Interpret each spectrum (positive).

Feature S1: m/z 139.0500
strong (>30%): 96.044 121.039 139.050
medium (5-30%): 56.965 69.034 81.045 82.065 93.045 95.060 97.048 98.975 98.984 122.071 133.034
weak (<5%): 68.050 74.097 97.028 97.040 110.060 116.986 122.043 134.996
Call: Ion formula C6H7N2O2+; adduct and structure open. It comes off at 0.3 min.

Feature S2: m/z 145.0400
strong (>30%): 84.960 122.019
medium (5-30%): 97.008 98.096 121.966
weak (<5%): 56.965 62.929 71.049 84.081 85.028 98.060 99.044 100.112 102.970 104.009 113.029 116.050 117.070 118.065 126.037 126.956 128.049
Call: Not annotated. It comes off at 0.6 min.

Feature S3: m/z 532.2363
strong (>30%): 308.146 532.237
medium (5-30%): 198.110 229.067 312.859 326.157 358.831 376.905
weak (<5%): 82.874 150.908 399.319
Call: Unassigned. It comes off at 2.1 min.

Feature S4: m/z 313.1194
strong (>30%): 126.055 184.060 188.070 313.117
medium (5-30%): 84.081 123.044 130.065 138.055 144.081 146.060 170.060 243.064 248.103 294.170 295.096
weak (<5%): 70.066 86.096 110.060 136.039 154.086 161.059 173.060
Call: Ion C17H17N2O4+, likely [M+H]+ of C17H16N2O4; structure open. It comes off at 2.7 min.
Candidates for C17H16N2O4 [M+H]+, with the chance of each: 50% Calipyridone C, Cc1cc(O)cc(=O)n1C(Cc1c[nH]c2ccccc12)C(=O)O; 3% 2-(2,6-dihydroxyanilino)-3-(1H-indol-3-yl)propanoic acid, O=C(O)C(Cc1c[nH]c2ccccc12)Nc1c(O)cccc1O; 47% something else

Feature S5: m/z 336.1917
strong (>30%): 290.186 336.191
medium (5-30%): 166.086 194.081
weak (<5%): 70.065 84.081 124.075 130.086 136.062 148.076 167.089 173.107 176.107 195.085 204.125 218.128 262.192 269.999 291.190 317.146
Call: Level 4: C17H25N3O4 | [M+H]+. It comes off at 2.9 min.

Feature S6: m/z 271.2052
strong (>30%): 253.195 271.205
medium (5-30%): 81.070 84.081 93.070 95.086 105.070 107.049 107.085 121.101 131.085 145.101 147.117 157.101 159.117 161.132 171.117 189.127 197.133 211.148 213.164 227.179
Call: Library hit: Dehydroepiandrosterone; C19H28O2; [M+H-H2O]+; CC12CCC3C(CC=C4CC(O)CCC43C)C1CCC2=O. It comes off at 2.9 min.

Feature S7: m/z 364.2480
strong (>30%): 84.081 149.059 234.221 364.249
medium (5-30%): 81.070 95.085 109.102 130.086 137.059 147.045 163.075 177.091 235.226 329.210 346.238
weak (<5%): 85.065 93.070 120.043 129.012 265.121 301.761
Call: Best ion formula, uncertain: C21H34NO4+. It comes off at 4.0 min.

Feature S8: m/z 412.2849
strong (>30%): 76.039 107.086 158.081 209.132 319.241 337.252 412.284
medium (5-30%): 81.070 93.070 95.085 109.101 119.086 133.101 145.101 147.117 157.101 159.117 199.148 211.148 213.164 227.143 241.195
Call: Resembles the [M+H-2H2O]+ spectrum of glycodeoxycholic acid (CC(CCC(=O)NCC(=O)O)C1CCC2C3CCC4CC(O)CCC4(C)C3CC(O)C12C, m/z 414.3003); the precursor differs by -H2. That gives C26H38NO3+. The scaffold is a hypothesis. It comes off at 4.0 min.

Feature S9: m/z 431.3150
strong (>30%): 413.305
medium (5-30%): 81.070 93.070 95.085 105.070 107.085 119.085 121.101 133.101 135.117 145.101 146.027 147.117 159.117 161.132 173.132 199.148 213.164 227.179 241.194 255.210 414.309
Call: Main product ions: 413.305 C27H41O3+, 159.117 C12H15+, 145.101 C11H13+, 95.085 C7H11+. [M+H-2H2O]+ of C27H46O6; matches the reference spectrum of CC(CCCC(CO)C(=O)O)C1CCC2C3C(O)CC4CC(O)CCC4(C)C3CC(O)C12C. It comes off at 4.4 min.

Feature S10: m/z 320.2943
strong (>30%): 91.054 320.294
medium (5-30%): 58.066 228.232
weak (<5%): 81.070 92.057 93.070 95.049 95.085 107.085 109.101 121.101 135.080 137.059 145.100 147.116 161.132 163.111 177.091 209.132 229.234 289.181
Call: Ion C21H38NO+, likely [M]+ of C21H38NO; structure open. Likely class: Benzene and substituted derivatives. It comes off at 4.5 min.
Candidates for C21H38NO [M]+, with the chance of each: 49% benzyl-(12-hydroxydodecyl)-dimethylazanium, C[N+](C)(CCCCCCCCCCCCO)Cc1ccccc1; 8% benzyl-(11-hydroxydodecyl)-dimethylazanium, CC(O)CCCCCCCCCC[N+](C)(C)Cc1ccccc1; 5% benzyl-(2-hydroxydodecyl)-dimethylazanium, CCCCCCCCCCC(O)C[N+](C)(C)Cc1ccccc1; 38% something else

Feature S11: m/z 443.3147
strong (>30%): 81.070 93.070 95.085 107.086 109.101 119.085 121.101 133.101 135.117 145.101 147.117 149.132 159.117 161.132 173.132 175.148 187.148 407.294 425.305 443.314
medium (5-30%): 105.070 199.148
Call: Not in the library, but it fragments like 9-acetyl-17-hydroxy-10,14-dimethyl-20-oxahexacyclo[11.9.0.0<2,10>.0<4,9>.0<14, 19>.0<19,21>]docosane (CC(=O)C12CCCCC1CC1C3CC4OC45CC(O)CCC5(C)C3CCC12C) offset by +56.0262 = +C3H4O. Formula C28H42O4, [M+H]+. The link is tentative. It comes off at 4.6 min.

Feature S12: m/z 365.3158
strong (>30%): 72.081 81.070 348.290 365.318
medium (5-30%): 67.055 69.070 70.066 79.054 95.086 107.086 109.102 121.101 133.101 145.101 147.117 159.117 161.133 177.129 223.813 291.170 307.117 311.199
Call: Assigned ions: 348.290 C22H38NO2+, 109.102 C8H13+, 95.086 C7H11+, 81.070 C6H9+, 72.081 C4H10N+, 70.066 C4H8N+. Ion formula C22H41N2O2+; adduct and structure open. It comes off at 4.7 min.

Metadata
Organism or sample type: Mus musculus
MS platform: Q Exactive
Latitude and longitude as deposited: 42.06 N, 87.67 W
Treatment: BBS (control)
Extract: methanol-water (1:1)
Sleep: ad libitum
Material: stool
Strain: C57BL/6N
Method: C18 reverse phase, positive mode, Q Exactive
Time: pre sleep deprivation
Study: ONR Primary - Stool
Repository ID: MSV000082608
